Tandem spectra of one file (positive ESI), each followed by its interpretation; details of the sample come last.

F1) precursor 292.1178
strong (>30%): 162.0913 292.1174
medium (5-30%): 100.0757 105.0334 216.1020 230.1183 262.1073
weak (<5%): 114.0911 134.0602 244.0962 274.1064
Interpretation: Ion formula C15H18NO5+; adduct and structure open. Confidence 0.98. Elutes at 1.8 min.
Fragment ions: m/z 100.0757 C5H10NO+ loss of C10H8O4 | m/z 105.0334 C7H5O+ loss of C8H13NO4 | m/z 114.0911 C6H12NO+ loss of C9H6O4 | m/z 162.0913 C10H12NO+ loss of C5H6O4 | m/z 216.1020 C13H14NO2+ loss of C2H4O3 | m/z 230.1183 C14H16NO2+ loss of CH2O3 | m/z 262.1073 C14H16NO4+ loss of CH2O | m/z 292.1174 C15H18NO5+ (precursor)

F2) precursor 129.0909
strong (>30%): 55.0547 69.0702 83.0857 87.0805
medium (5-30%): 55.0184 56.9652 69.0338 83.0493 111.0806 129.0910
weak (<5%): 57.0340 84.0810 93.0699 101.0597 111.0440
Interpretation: C7H13O2+; most likely C7H12O2 as [M+H]+. No structure assigned. Confidence 0.92. Elutes at 1.7 min.
Chance of each structure for C7H12O2 [M+H]+: CCC1CCCC(=O)O1: 0.04 | 4-butan-2-yloxetan-2-one, CCC(C)C1CC(=O)O1: 0.04 | CC1CCC(=O)OC1C: 0.04 | none of these: 0.88
Fragment ions: m/z 55.0184 C3H3O+ loss of C4H10O | m/z 55.0547 C4H7+ loss of C3H6O2 | m/z 57.0340 C3H5O+ loss of C4H8O | m/z 69.0338 C4H5O+ loss of C3H8O | m/z 69.0702 C5H9+ loss of C2H4O2 | m/z 83.0493 C5H7O+ loss of C2H6O | m/z 83.0857 C6H11+ loss of CH2O2 | m/z 87.0805 C5H11O+ loss of C2H2O | m/z 111.0806 C7H11O+ loss of H2O | m/z 129.0910 C7H13O2+ (precursor)

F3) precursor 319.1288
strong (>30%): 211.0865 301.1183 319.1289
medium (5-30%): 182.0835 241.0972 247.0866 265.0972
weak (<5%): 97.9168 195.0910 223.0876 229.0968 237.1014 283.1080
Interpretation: C16H19N2O5+; most likely C16H18N2O5 as [M+H]+. No structure assigned. Confidence 0.99. Elutes at 1.8 min.
Chance of each structure for C16H18N2O5 [M+H]+: 1-(1H-perimidin-2-yl)pentane-1,2,3,4,5-pentol, OCC(O)C(O)C(O)C(O)C1=Nc2cccc3cccc(c23)N1: 0.16 | 1-(9H-pyrido[3,4-b]indol-1-yl)pentane-1,2,3,4,5-pentol, OCC(O)C(O)C(O)C(O)c1nccc2c1[nH]c1ccccc12 (in silico): 0.13 | 1-(1H-benzo[f]benzimidazol-2-yl)pentane-1,2,3,4,5-pentol, OCC(O)C(O)C(O)C(O)c1nc2cc3ccccc3cc2[nH]1: 0.13 | OCc1cc2c([nH]c3ccccc32)c(C(O)C(O)C(O)CO)n1: 0.06 | none of these: 0.52
Fragment ions: m/z 211.0865 C13H11N2O+ loss of C3H8O4 | m/z 223.0876 C14H11N2O+ loss of C2H8O4 | m/z 229.0968 C13H13N2O2+ loss of C3H6O3 | m/z 237.1014 C15H13N2O+ loss of CH6O4 | m/z 241.0972 C14H13N2O2+ loss of C2H6O3 | m/z 247.0866 C16H11N2O+ loss of H8O4 | m/z 265.0972 C16H13N2O2+ loss of 3 H2O | m/z 283.1080 C16H15N2O3+ loss of 2 H2O | m/z 301.1183 C16H17N2O4+ loss of H2O | m/z 319.1289 C16H19N2O5+ (precursor)

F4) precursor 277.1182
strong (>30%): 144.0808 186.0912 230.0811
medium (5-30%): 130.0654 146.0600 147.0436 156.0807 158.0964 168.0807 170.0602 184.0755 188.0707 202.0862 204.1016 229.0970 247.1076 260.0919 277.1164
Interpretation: C14H17N2O4+; most likely C14H16N2O4 as [M+H]+. No structure assigned. Confidence 0.83. Elutes at 1.8 min.
Fragment ions: m/z 130.0654 C9H8N+ loss of C5H9NO4 | m/z 144.0808 C10H10N+ loss of C4H7NO4 | m/z 146.0600 C9H8NO+ loss of C5H9NO3 | m/z 147.0436 C9H7O2+ loss of C5H10N2O2 | m/z 156.0807 C11H10N+ loss of C3H7NO4 | m/z 158.0964 C11H12N+ loss of C3H5NO4 | m/z 168.0807 C12H10N+ loss of C2H7NO4 | m/z 170.0602 C11H8NO+ loss of C3H9NO3 | m/z 184.0755 C12H10NO+ loss of C2H7NO3 | m/z 186.0912 C12H12NO+ loss of C2H5NO3 | m/z 188.0707 C11H10NO2+ loss of C3H7NO2 | m/z 202.0862 C12H12NO2+ loss of C2H5NO2 | m/z 204.1016 C12H14NO2+ loss of C2H3NO2 | m/z 229.0970 C13H13N2O2+ loss of CH4O2 | m/z 230.0811 C13H12NO3+ loss of CH5NO | m/z 247.1076 C13H15N2O3+ loss of CH2O | m/z 260.0919 C14H14NO4+ loss of NH3 | m/z 277.1164 C14H17N2O4+ (precursor)

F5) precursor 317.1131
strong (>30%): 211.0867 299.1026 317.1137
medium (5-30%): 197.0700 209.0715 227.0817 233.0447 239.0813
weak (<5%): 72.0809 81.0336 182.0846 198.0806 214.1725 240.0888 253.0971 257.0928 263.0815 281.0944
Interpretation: C16H17N2O5+; most likely C16H16N2O5 as [M+H]+. No structure assigned. Likely class: Harmala alkaloids. Confidence 0.95. Elutes at 1.8 min.
Fragment ions: m/z 72.0809 C4H10N+ | m/z 81.0336 C5H5O+ | m/z 197.0700 C12H9N2O+ loss of C4H8O4 | m/z 209.0715 C13H9N2O+ loss of C3H8O4 | m/z 211.0867 C13H11N2O+ loss of C3H6O4 | m/z 227.0817 C13H11N2O2+ loss of C3H6O3 | m/z 233.0447 C12H9O5+ loss of C4H8N2 | m/z 239.0813 C14H11N2O2+ loss of C2H6O3 | m/z 253.0971 C15H13N2O2+ loss of CH2O2 + H2O | m/z 257.0928 C14H13N2O3+ loss of C2H4O2 | m/z 263.0815 C16H11N2O2+ loss of 3 H2O | m/z 299.1026 C16H15N2O4+ loss of H2O | m/z 317.1137 C16H17N2O5+ (precursor)

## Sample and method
Source given for the study: environmental samples
Acquired on: Q Exactive
Method: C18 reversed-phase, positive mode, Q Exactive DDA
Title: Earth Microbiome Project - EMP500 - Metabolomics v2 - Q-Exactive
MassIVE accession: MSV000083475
